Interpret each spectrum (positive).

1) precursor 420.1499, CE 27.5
[227.091,11] (C11H15O5+)
[210.084,2]
[209.081,35] (C11H13O4+)
[153.055,4] (C8H9O3+)
[141.018,3]
[108.053,4]
[107.050,100] (C7H7O+)
-> Likely formula C17H22O11 ([M+NH4]+, ion C17H26NO11+). Likely class: Organooxygen compounds. (p = 0.99).

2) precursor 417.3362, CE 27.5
[417.338,9] (precursor)
[399.326,12] (C27H43O2+ (H2O lost))
[181.050,6]
[167.070,14] (C9H11O3+)
[135.117,6] (C10H15+)
[133.101,5] (C10H13+)
[123.117,5] (C9H15+)
[121.101,10] (C9H13+)
[119.086,6] (C9H11+)
[109.101,8] (C8H13+)
[107.086,10] (C8H11+)
[105.070,6] (C8H9+)
[95.086,12] (C7H11+)
[93.070,7] (C7H9+)
[85.065,100] (C5H9O+)
[81.071,11] (C6H9+)
[69.071,6] (C5H9+)
[67.055,6] (C5H7+)
-> Likely formula C27H44O3 ([M+H]+, ion C27H45O3+). (p = 0.72).
Candidates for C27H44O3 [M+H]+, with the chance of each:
- 3-Epicabraleahydroxylactone, CC1(C2CCC3(C)C2CCC2C4(C)CCC(O)C(C)(C)C4CCC23C)CCC(=O)O1, p=0.06
- Secalciferol, C=C1CCC(O)CC1=CC=C1CCCC2(C)C1CCC2C(C)CCC(O)C(C)(C)O, p=0.04
- something else, p=0.90

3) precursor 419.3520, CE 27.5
[419.353,41] (precursor)
[401.342,100] (C27H45O2+ (H2O lost))
[207.174,58] (C14H23O+)
[189.164,38] (C14H21+)
[161.133,24] (C12H17+)
[147.117,35] (C11H15+)
[135.117,42] (C10H15+)
[133.101,47] (C10H13+)
[121.101,49] (C9H13+)
[119.086,55] (C9H11+)
[109.102,34] (C8H13+)
[107.086,58] (C8H11+)
[105.070,33] (C8H9+)
[95.086,67] (C7H11+)
[93.070,47] (C7H9+)
[85.065,92] (C5H9O+)
[81.071,58] (C6H9+)
[67.055,25] (C5H7+)
-> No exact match. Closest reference: Panaxadiol, CC1(C)CCCC(C)(C2CCC3(C)C2C(O)CC2C4(C)CCC(O)C(C)(C)C4CCC23C)O1 ([M+H]+ 461.3989), shifted by -42.0470 (-C3H6). (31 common, 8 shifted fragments) Likely C27H46O3, observed as [M+H]+. Treat the relationship as a lead only.

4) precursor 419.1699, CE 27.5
[319.117,9] (C17H19O6+)
[225.076,12] (C11H13O5+)
[210.088,9]
[209.081,19] (C11H13O4+)
[197.081,9] (C10H13O4+)
[195.101,13] (C11H15O3+)
[181.086,18] (C10H13O3+)
[181.049,30] (C9H9O4+)
[177.055,6] (C10H9O3+)
[167.070,100] (C9H11O3+)
[163.075,9] (C10H11O2+)
[155.070,21] (C8H11O3+)
[154.063,5]
[140.047,16] (C7H8O3+•)
[123.044,8] (C7H7O2+)
[121.065,8] (C8H9O+)
[107.049,9] (C7H7O+)
[91.055,5] (C7H7+)
-> Likely formula C22H26O8 ([M+H]+, ion C22H27O8+). (p = 0.84).

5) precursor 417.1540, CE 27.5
[417.154,21] (precursor)
[387.144,12] (C21H23O7+ (CH2O lost))
[235.096,3]
[233.081,8] (C13H13O4+)
[205.085,3]
[181.049,18] (C9H9O4+)
[173.060,16] (C11H9O2+)
[168.074,4]
[167.070,100] (C9H11O3+)
[155.060,4]
[152.047,2]
[145.065,8] (C10H9O+)
[124.052,2]
[123.044,8] (C7H7O2+)
[117.070,5] (C9H9+)
[115.054,4]
[106.042,2]
[78.047,3]
-> The ion is C22H25O8+. (p = 0.99).
Candidates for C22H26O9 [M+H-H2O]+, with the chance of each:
- Ciwujiatone, COc1cc(C(=O)C2COC(c3cc(OC)c(O)c(OC)c3)C2CO)cc(OC)c1O, p=0.34
- something else, p=0.66

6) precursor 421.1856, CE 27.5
[211.096,100] (C11H15O4+)
[210.089,9]
[209.081,10] (C11H13O4+)
[193.086,63] (C11H13O3+)
[181.086,19] (C10H13O3+)
[181.050,9] (C9H9O4+)
[167.070,14] (C9H11O3+)
[165.091,17] (C10H13O2+)
[150.068,14] (C9H10O2+•)
[149.060,8] (C9H9O2+)
[137.060,8] (C8H9O2+)
[133.065,24] (C9H9O+)
[121.065,9] (C8H9O+)
[118.042,10]
[105.070,24] (C8H9+)
[103.055,9] (C8H7+)
[91.055,9] (C7H7+)
[79.055,9] (C6H7+)
-> The ion is C22H29O8+. (p = 1.00).

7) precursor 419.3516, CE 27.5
[401.341,100] (C27H45O2+ (H2O lost))
[383.331,43] (C27H43O+ (2 H2O lost))
[315.268,58] (C22H35O+)
[203.143,74] (C14H19O+)
[161.096,49] (C11H13O+)
[151.112,45] (C10H15O+)
[149.096,39] (C10H13O+)
[133.101,46] (C10H13+)
[131.086,38] (C10H11+)
[123.081,52] (C8H11O+)
[105.070,56] (C8H9+)
[95.086,63] (C7H11+)
[93.070,39] (C7H9+)
[91.055,51] (C7H7+)
[81.071,73] (C6H9+)
[71.050,43] (C4H7O+)
[67.055,50] (C5H7+)
[57.071,42] (C4H9+)
-> The ion is C27H47O3+. (p = 0.99).

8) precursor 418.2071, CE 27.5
[245.102,50] (C11H17O6+)
[227.092,19] (C11H15O5+)
[168.074,12]
[167.071,22] (C9H11O3+)
[145.050,44] (C6H9O4+)
[127.039,44] (C6H7O3+)
[121.065,20] (C8H9O+)
[119.071,49] (C5H11O3+)
[109.029,27] (C6H5O2+)
[101.060,100] (C5H9O2+)
[97.029,60] (C5H5O2+)
[85.029,60] (C4H5O2+)
[83.050,54] (C5H7O+)
[81.034,28] (C5H5O+)
[69.034,40] (C4H5O+)
[59.050,93] (C3H7O+)
[55.055,39] (C4H7+)
[53.040,13] (C4H5+)
-> Likely formula C19H28O9 ([M+NH4]+, ion C19H32NO9+). (p = 0.98).

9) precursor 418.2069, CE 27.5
[221.117,100] (C13H17O3+)
[203.107,24] (C13H15O2+)
[193.122,14] (C12H17O2+)
[177.091,31] (C11H13O2+)
[175.112,74] (C12H15O+)
[161.096,31] (C11H13O+)
[157.101,18] (C12H13+)
[147.117,32] (C11H15+)
[135.080,30] (C9H11O+)
[133.101,15] (C10H13+)
[121.065,56] (C8H9O+)
[119.086,29] (C9H11+)
[107.086,16] (C8H11+)
[105.070,36] (C8H9+)
[91.055,15] (C7H7+)
[85.029,14] (C4H5O2+)
[69.092,25]
[69.034,11] (C4H5O+)
-> Likely formula C19H28O9 ([M+NH4]+, ion C19H32NO9+). (p = 0.99).
Candidates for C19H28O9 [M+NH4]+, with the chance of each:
- CC(=O)C=CC12OC1(C)C(=O)C(OC1OC(CO)C(O)C(O)C1O)CC2(C)C, p=0.07
- CC(C=CC1C(C(=O)O)=CC(=O)CC1(C)C)OC1OC(CO)C(O)C(O)C1O (in silico), p=0.05
- CC1=CC(=O)CC(C)(C(=O)O)C1C=CC(C)OC1OC(CO)C(O)C(O)C1O (in silico), p=0.03
- something else, p=0.85

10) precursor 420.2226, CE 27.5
[273.127,6]
[268.082,17]
[250.071,6]
[241.144,7] (C13H21O4+)
[183.102,28] (C10H15O3+)
[165.091,36] (C10H13O2+)
[137.060,100] (C8H9O2+)
[133.065,54] (C9H9O+)
[124.040,52]
[123.081,6] (C8H11O+)
[107.050,12] (C7H7O+)
[106.029,20]
[105.070,22] (C8H9+)
[97.029,5] (C5H5O2+)
[85.029,10] (C4H5O2+)
[81.034,6] (C5H5O+)
[69.089,15]
[69.034,6] (C4H5O+)
-> The ion is C19H34NO9+. (p = 0.99).

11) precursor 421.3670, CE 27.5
[421.368,100] (precursor)
[403.357,61] (C27H47O2+ (H2O lost))
[153.091,15] (C9H13O2+)
[139.075,23] (C8H11O2+)
[133.102,13] (C10H13+)
[121.101,15] (C9H13+)
[119.086,15] (C9H11+)
[111.081,36] (C7H11O+)
[107.086,19] (C8H11+)
[95.086,59] (C7H11+)
[93.070,73] (C7H9+)
[91.055,19] (C7H7+)
[83.086,13] (C6H11+)
[81.071,33] (C6H9+)
[69.071,33] (C5H9+)
[67.055,37] (C5H7+)
[57.071,15] (C4H9+)
[55.055,24] (C4H7+)
-> The ion is C27H49O3+. (p = 0.99).

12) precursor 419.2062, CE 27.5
[419.206,100] (precursor)
[401.194,4]
[349.164,4] (C19H25O6+ (C4H6O lost))
[305.175,4] (C18H25O4+)
[279.123,29] (C15H19O5+)
[251.128,47] (C14H19O4+)
[237.112,26] (C13H17O4+)
[209.081,11] (C11H13O4+)
[195.065,8] (C10H11O4+)
[193.123,6] (C12H17O2+)
[121.065,5] (C8H9O+)
[113.060,5] (C6H9O2+)
[105.070,4] (C8H9+)
[95.086,5] (C7H11+)
[93.070,5] (C7H9+)
[81.071,5] (C6H9+)
[79.055,4] (C6H7+)
[67.055,5] (C5H7+)
-> Likely formula C23H30O7 ([M+H]+, ion C23H31O7+). (p = 0.84).

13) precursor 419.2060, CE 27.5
[401.309,13]
[265.143,27] (C15H21O4+)
[251.128,27] (C14H19O4+)
[247.132,23] (C15H19O3+)
[237.152,23]
[236.149,31]
[219.101,21] (C13H15O3+)
[216.114,16] (C14H16O2+•)
[209.117,16] (C12H17O3+)
[201.091,25] (C13H13O2+)
[195.102,29] (C11H15O3+)
[181.086,76] (C10H13O3+)
[181.050,24] (C9H9O4+)
[173.096,16] (C12H13O+)
[167.070,100] (C9H11O3+)
[107.049,29] (C7H7O+)
[105.070,12] (C8H9+)
[58.066,12]
-> Likely formula C23H30O7 ([M+H]+, ion C23H31O7+). Likely class: Furanoid lignans. (p = 0.96).
Candidates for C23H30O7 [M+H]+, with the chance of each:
- COc1cc(C2OC(c3cc(OC)c(OC)c(OC)c3)C(C)C2C)cc(OC)c1O, p=0.43
- COc1cc(C2OC(c3cc(OC)c(OC)c(OC)c3)C(C)C2C)cc(O)c1OC, p=0.13
- something else, p=0.44

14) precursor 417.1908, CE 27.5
[224.104,14] (C12H16O4+•)
[209.081,8] (C11H13O4+)
[195.102,19] (C11H15O3+)
[195.065,7]
[193.086,100] (C11H13O3+)
[165.091,16] (C10H13O2+)
[150.068,10] (C9H10O2+•)
[135.081,6] (C9H11O+)
[133.065,23] (C9H9O+)
[124.052,7]
[118.042,17] (C8H6O+•)
[105.070,17] (C8H9+)
[103.055,8] (C8H7+)
[95.086,7]
[91.055,7] (C7H7+)
[81.070,7]
[79.055,9] (C6H7+)
[67.055,6]
-> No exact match. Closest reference: 2-(4-Allyl-2,6-dimethoxyphenoxy)-1-(3,4,5-trimethoxyphenyl)-1-propanol, C=CCc1cc(OC)c(OC(C)C(O)c2cc(OC)c(OC)c(OC)c2)c(OC)c1 ([M+H-H2O]+ 401.1959), shifted by +15.9949 (+O). (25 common, 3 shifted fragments) That gives C23H29O7+. Suggests an extra oxygen (hydroxylated or oxidized form). The link is tentative.

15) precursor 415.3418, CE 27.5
[379.321,38] (C24H43O3+ (2 H2O lost))
[237.221,67] (C16H29O+)
[219.210,35] (C16H27+)
[143.107,35] (C8H15O2+)
[125.096,99] (C8H13O+)
[121.101,32] (C9H13+)
[109.102,29] (C8H13+)
[107.086,52] (C8H11+)
[97.102,91] (C7H13+)
[95.086,54] (C7H11+)
[93.070,36] (C7H9+)
[83.086,75] (C6H11+)
[81.071,87] (C6H9+)
[79.055,51] (C6H7+)
[69.071,80] (C5H9+)
[67.055,49] (C5H7+)
[57.071,27] (C4H9+)
[55.055,100] (C4H7+)
-> Likely formula C24H46O5 ([M+H]+, ion C24H47O5+). Likely class: Fatty Acyls. (p = 0.92).

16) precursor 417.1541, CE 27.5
[417.154,22] (precursor)
[387.143,12] (C21H23O7+ (CH2O lost))
[371.149,17] (C21H23O6+ (CH2O2 lost))
[263.091,11] (C14H15O5+)
[235.096,7] (C13H15O4+)
[233.080,11] (C13H13O4+)
[191.070,49] (C11H11O3+)
[181.049,63] (C9H9O4+)
[173.060,15] (C11H9O2+)
[167.070,100] (C9H11O3+)
[163.075,14] (C10H11O2+)
[148.052,9]
[145.065,9] (C10H9O+)
[131.049,11] (C9H7O+)
[123.044,7] (C7H7O2+)
[117.070,6] (C9H9+)
[107.049,6] (C7H7O+)
[103.055,16] (C8H7+)
-> The ion is C22H25O8+. (p = 0.97).

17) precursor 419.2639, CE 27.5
[249.112,39]
[239.200,76] (C15H27O2+)
[221.190,59] (C15H25O+)
[203.180,46] (C15H23+)
[181.050,46] (C9H9O4+)
[161.133,33] (C12H17+)
[147.117,37] (C11H15+)
[133.101,41] (C10H13+)
[121.101,45] (C9H13+)
[119.086,60] (C9H11+)
[107.086,49] (C8H11+)
[105.070,46] (C8H9+)
[95.086,100] (C7H11+)
[93.070,40] (C7H9+)
[85.066,40] (C5H9O+)
[81.071,54] (C6H9+)
[69.071,40] (C5H9+)
[67.055,33] (C5H7+)
-> Formula only (level 4): C21H38O8, [M+H]+.

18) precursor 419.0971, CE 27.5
[401.159,4]
[288.058,7]
[287.055,100] (C15H11O6+)
[231.102,2]
[219.101,2]
[181.049,3]
[167.071,3]
[153.018,5] (C7H5O4+)
[121.029,3] (C7H5O2+)
[73.029,11] (C3H5O2+)
[61.029,2]
-> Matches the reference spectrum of Kaempferol-3-O-arabinoside. Formula C20H18O10, ion [M+H]+, structure c1(O)cc(O)cc2oc(-c3ccc(O)cc3)c(OC3OCC(O)C(O)C3O)c(=O)c12. The isomer Juglanin (O=c1c(OC2OC(CO)C(O)C2O)c(-c2ccc(O)cc2)oc2cc(O)cc(O)c12) fits about as well. Class: Flavonoids. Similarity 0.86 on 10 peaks.

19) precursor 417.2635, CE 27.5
[417.265,37] (precursor)
[399.254,29] (C25H35O4+ (H2O lost))
[357.206,19] (C22H29O4+ (C3H8O lost))
[281.138,72] (C15H21O5+)
[263.128,100] (C15H19O4+)
[245.117,42] (C15H17O3+)
[235.133,30] (C14H19O3+)
[217.123,15] (C14H17O2+)
[193.086,15] (C11H13O3+)
[149.060,13] (C9H9O2+)
[135.117,15] (C10H15+)
[107.086,14] (C8H11+)
[105.070,16] (C8H9+)
[95.086,20] (C7H11+)
[93.071,19] (C7H9+)
[81.071,31] (C6H9+)
[79.055,15] (C6H7+)
[67.055,18] (C5H7+)
-> The ion is C25H37O5+. (p = 1.00).

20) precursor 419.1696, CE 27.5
[419.170,3] (precursor)
[266.111,3]
[265.107,60] (C14H17O5+)
[209.117,2]
[182.053,4]
[181.049,100] (C9H9O4+)
[171.065,3]
[167.070,3]
[153.055,2]
[142.026,2]
[110.037,2]
[85.029,3]
[65.039,4] (C5H5+)
-> Likely formula C22H26O8 ([M+H]+, ion C22H27O8+). (p = 0.99).
Candidates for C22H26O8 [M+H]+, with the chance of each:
- COc1cc(C(=O)C2COC(c3cc(OC)c(O)c(OC)c3)C2C)cc(OC)c1O (in silico), p=0.11
- something else, p=0.89

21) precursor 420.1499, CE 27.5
[227.091,12] (C11H15O5+)
[209.081,37] (C11H13O4+)
[153.055,5] (C8H9O3+)
[141.018,3]
[108.053,3]
[107.049,100] (C7H7O+)
[95.013,3]
[85.029,3]
-> Likely formula C17H22O11 ([M+NH4]+, ion C17H26NO11+). Likely class: Organooxygen compounds. (p = 0.99).

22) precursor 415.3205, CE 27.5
[415.321,69] (precursor)
[397.310,31] (C27H41O2+ (H2O lost))
[161.133,24] (C12H17+)
[147.117,30] (C11H15+)
[145.101,23] (C11H13+)
[135.117,36] (C10H15+)
[133.101,31] (C10H13+)
[121.101,62] (C9H13+)
[119.086,100] (C9H11+)
[109.102,32] (C8H13+)
[107.086,54] (C8H11+)
[105.070,42] (C8H9+)
[95.086,62] (C7H11+)
[93.070,46] (C7H9+)
[91.055,26] (C7H7+)
[81.071,56] (C6H9+)
[79.055,23] (C6H7+)
[67.055,26] (C5H7+)
-> Level 3: related to the [M+H-H2O]+ ion of Asiatic Acid, CC1CCC2(C(=O)O)CCC3(C)C(=CCC4C5(C)CC(O)C(O)C(C)(CO)C5CCC43C)C2C1C, with -C3H4O (-56.0262 Da). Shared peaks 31, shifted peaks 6. That gives C27H43O3+. Treat the relationship as a lead only.

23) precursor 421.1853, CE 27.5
[211.096,9] (C11H15O4+)
[210.088,4]
[209.081,6] (C11H13O4+)
[181.086,9] (C10H13O3+)
[181.050,4]
[168.074,3]
[167.070,100] (C9H11O3+)
[154.062,3]
[139.075,5] (C8H11O2+)
[124.052,3]
[123.044,4] (C7H7O2+)
[121.065,3]
[107.050,4] (C7H7O+)
[91.055,2]
[79.055,4]
[78.047,2]
-> The ion is C22H29O8+. (p = 1.00).

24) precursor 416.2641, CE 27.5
[399.239,14] (C21H35O7+ (NH3 lost))
[245.138,100] (C12H21O5+)
[227.128,18] (C12H19O4+)
[163.112,29] (C11H15O+)
[145.101,19] (C11H13+)
[139.112,20] (C9H15O+)
[137.096,23] (C9H13O+)
[135.117,20] (C10H15+)
[121.101,60] (C9H13+)
[119.086,19] (C9H11+)
[107.086,17] (C8H11+)
[95.086,26] (C7H11+)
[93.070,36] (C7H9+)
[91.055,13] (C7H7+)
[81.071,23] (C6H9+)
[79.055,26] (C6H7+)
[69.071,14] (C5H9+)
[67.055,22] (C5H7+)
-> Tentative composition C21H38NO7+. (p = 0.88).

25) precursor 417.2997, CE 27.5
[417.298,100] (precursor)
[371.294,36]
[191.180,38]
[141.091,31]
[135.117,51] (C10H15+)
[133.101,29] (C10H13+)
[121.101,60] (C9H13+)
[119.086,51] (C9H11+)
[109.101,48] (C8H13+)
[107.086,70] (C8H11+)
[105.070,48] (C8H9+)
[95.086,86] (C7H11+)
[93.070,58] (C7H9+)
[91.055,28] (C7H7+)
[85.029,55]
[81.071,59] (C6H9+)
[79.055,30] (C6H7+)
[67.055,37] (C5H7+)
-> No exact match. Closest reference: Enoxolone, CC1(C(=O)O)CCC2(C)CCC3(C)C(=C2C1)CC(=O)C1C2(C)CCC(O)C(C)(C)C2CCC13C ([M+H]+ 471.3469), shifted by -54.0470 (-C4H6). (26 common, 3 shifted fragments) Formula C26H40O4, [M+H]+. The scaffold is a hypothesis.

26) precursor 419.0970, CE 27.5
[267.086,4]
[249.075,14] (C13H13O5+)
[231.065,26] (C13H11O4+)
[207.065,4]
[203.070,14] (C12H11O3+)
[195.101,4]
[177.055,9] (C10H9O3+)
[175.075,4]
[171.044,5] (C11H7O2+)
[153.018,100] (C7H5O4+)
[147.044,5] (C9H7O2+)
[143.049,5] (C10H7O+)
[143.034,7] (C6H7O4+)
[139.039,4] (C7H7O3+)
[137.060,5] (C8H9O2+)
[125.023,4] (C6H5O3+)
[115.054,10] (C9H7+)
[79.018,5] (C5H3O+)
-> The ion is C20H19O10+. (p = 0.93).

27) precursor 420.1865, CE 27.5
[223.097,42] (C12H15O4+)
[167.071,3]
[163.076,63] (C10H11O2+)
[145.049,5] (C6H9O4+)
[137.060,9] (C8H9O2+)
[133.050,5] (C5H9O4+)
[132.053,4]
[131.049,100] (C9H7O+)
[127.039,4]
[123.044,3]
[103.055,26] (C8H7+)
[97.029,7] (C5H5O2+)
[91.055,3]
[85.029,11] (C4H5O2+)
[73.029,8] (C3H5O2+)
[69.034,5] (C4H5O+)
[61.029,3]
[57.034,3]
-> Likely formula C18H26O10 ([M+NH4]+, ion C18H30NO10+). (p = 0.97).

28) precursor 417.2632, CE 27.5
[417.264,39] (precursor)
[399.253,28] (C25H35O4+ (H2O lost))
[357.205,19] (C22H29O4+ (C3H8O lost))
[281.138,95] (C15H21O5+)
[263.128,100] (C15H19O4+)
[245.117,47] (C15H17O3+)
[235.133,38] (C14H19O3+)
[217.122,17] (C14H17O2+)
[205.086,13] (C12H13O3+)
[193.086,18] (C11H13O3+)
[151.075,12] (C9H11O2+)
[135.117,16] (C10H15+)
[121.101,14] (C9H13+)
[107.086,14] (C8H11+)
[95.086,16] (C7H11+)
[93.070,17] (C7H9+)
[81.071,26] (C6H9+)
[67.055,12] (C5H7+)
-> The ion is C25H37O5+. (p = 1.00).

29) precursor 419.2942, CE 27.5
[419.291,17] (precursor)
[213.127,10] (C15H17O+)
[201.128,6] (C14H17O+)
[200.115,6]
[199.112,100] (C14H15O+)
[198.104,5]
[197.096,6] (C14H13O+)
[171.117,4] (C13H15+)
[156.093,9]
[145.101,4] (C11H13+)
[135.081,7] (C9H11O+)
[133.101,4] (C10H13+)
[121.101,5] (C9H13+)
[119.086,5] (C9H11+)
[107.086,5] (C8H11+)
[95.086,5] (C7H11+)
[93.070,5] (C7H9+)
[81.070,4] (C6H9+)
-> Tentative composition C29H39O2+. (p = 0.89).

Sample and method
Source given for the study: Callistemon rigidus
Mass spectrometer: Q Exactive
Data set: Reference metabolome of Callistemon rigidus, several tissues, redundant spectra removed
